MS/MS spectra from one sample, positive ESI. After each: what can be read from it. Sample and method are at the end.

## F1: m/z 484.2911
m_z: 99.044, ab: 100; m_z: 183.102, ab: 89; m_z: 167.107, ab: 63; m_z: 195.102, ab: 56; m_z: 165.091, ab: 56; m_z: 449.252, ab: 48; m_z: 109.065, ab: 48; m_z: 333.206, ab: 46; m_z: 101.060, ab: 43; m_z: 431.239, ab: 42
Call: C25H42NO8+; most likely C25H38O8 as [M+NH4]+. No structure assigned. Estimated probability 0.95. RT 531 s.
Peak assignments: 333.206 = C20H29O4+ loss of C5H13NO4; 195.102 = C11H15O3+; 183.102 = C10H15O3+; 109.065 = C7H9O+; 101.060 = C5H9O2+; 99.044 = C5H7O2+

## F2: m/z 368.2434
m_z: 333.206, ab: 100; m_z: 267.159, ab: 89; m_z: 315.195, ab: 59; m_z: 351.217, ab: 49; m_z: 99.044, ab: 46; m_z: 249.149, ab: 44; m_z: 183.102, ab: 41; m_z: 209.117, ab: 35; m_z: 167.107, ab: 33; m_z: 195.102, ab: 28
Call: C20H34NO5+; most likely C20H30O5 as [M+NH4]+. No structure assigned. Estimated probability 0.96. RT 531 s.
Peak assignments: 351.217 = C20H31O5+ loss of NH3; 333.206 = C20H29O4+ loss of H2O + NH3; 315.195 = C20H27O3+ loss of 2 H2O + NH3; 267.159 = C15H23O4+ loss of C5H11NO; 249.149 = C15H21O3+ loss of C5H13NO2; 209.117 = C12H17O3+ loss of C8H17NO2; 195.102 = C11H15O3+ loss of C9H19NO2; 183.102 = C10H15O3+ loss of C10H19NO2; 99.044 = C5H7O2+

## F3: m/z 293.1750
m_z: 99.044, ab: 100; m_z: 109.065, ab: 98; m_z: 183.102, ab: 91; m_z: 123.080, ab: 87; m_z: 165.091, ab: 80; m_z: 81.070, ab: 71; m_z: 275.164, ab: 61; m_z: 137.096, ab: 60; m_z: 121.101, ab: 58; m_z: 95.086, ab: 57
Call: Ion formula C17H25O4+; adduct and structure open. Estimated probability 0.98. RT 532 s.
Peak assignments: 275.164 = C17H23O3+ loss of H2O; 183.102 = C10H15O3+ loss of C7H10O; 109.065 = C7H9O+ loss of C10H16O3; 99.044 = C5H7O2+ loss of C12H18O2; 95.086 = C7H11+ loss of C10H14O4; 81.070 = C6H9+

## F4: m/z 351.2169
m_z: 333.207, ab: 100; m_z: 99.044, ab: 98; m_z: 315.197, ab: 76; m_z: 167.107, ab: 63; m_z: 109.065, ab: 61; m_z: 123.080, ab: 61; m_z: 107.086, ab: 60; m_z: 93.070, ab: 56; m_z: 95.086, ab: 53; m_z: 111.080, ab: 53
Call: Ion formula C20H31O5+; adduct and structure open. Estimated probability 1.00. RT 532 s.
Peak assignments: 333.207 = C20H29O4+ loss of H2O; 111.080 = C7H11O+; 109.065 = C7H9O+; 107.086 = C8H11+; 99.044 = C5H7O2+; 95.086 = C7H11+; 93.070 = C7H9+

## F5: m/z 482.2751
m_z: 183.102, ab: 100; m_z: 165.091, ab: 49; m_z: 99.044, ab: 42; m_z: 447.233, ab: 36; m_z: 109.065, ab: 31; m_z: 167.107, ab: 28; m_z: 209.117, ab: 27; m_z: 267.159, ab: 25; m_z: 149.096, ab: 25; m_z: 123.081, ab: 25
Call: C25H40NO8+; most likely C25H36O8 as [M+NH4]+. No structure assigned. Estimated probability 0.96. RT 533 s.
Peak assignments: 267.159 = C15H23O4+; 209.117 = C12H17O3+; 183.102 = C10H15O3+; 109.065 = C7H9O+; 99.044 = C5H7O2+

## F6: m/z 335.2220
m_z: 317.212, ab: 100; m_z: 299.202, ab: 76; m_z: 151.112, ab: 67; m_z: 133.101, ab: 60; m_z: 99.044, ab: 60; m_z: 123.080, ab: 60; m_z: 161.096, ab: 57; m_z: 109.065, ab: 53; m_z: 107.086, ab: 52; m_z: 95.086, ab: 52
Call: Ion formula C20H31O4+; adduct and structure open. Estimated probability 1.00. RT 534 s.
Peak assignments: 317.212 = C20H29O3+ loss of H2O; 299.202 = C20H27O2+ loss of 2 H2O; 161.096 = C11H13O+ loss of C9H18O3; 151.112 = C10H15O+ loss of C10H16O3; 109.065 = C7H9O+; 107.086 = C8H11+; 99.044 = C5H7O2+; 95.086 = C7H11+

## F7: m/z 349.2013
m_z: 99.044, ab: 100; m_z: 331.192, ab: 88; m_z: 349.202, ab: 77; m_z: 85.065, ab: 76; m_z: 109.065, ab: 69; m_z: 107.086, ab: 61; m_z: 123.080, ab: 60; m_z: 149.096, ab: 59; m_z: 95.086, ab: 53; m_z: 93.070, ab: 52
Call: Ion formula C20H29O5+; adduct and structure open. Estimated probability 0.99. RT 534 s.
Peak assignments: 349.202 = C20H29O5+ (precursor); 331.192 = C20H27O4+ loss of H2O; 109.065 = C7H9O+; 107.086 = C8H11+; 99.044 = C5H7O2+; 95.086 = C7H11+; 93.070 = C7H9+; 85.065 = C5H9O+

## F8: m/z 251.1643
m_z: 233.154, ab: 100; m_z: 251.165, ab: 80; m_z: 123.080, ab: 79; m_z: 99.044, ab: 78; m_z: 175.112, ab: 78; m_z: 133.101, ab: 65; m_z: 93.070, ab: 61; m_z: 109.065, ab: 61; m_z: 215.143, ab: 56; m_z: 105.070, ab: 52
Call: Ion formula C15H23O3+; adduct and structure open. Estimated probability 1.00. RT 535 s.
Peak assignments: 251.165 = C15H23O3+ (precursor); 233.154 = C15H21O2+ loss of H2O; 215.143 = C15H19O+ loss of 2 H2O; 175.112 = C12H15O+ loss of C3H8O2; 109.065 = C7H9O+ loss of C8H14O2; 105.070 = C8H9+ loss of C7H14O3; 99.044 = C5H7O2+ loss of C10H16O; 93.070 = C7H9+ loss of C8H14O3

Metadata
Source given for the study: environmental samples
Mass spectrometer: Q Exactive
Study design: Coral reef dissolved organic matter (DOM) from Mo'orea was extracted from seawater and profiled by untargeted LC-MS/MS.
Material: seawater DOM (PPL extract)
Setting: coral reef, Mo'orea
Method: Q Exactive LC-MS/MS, PPL extract
Data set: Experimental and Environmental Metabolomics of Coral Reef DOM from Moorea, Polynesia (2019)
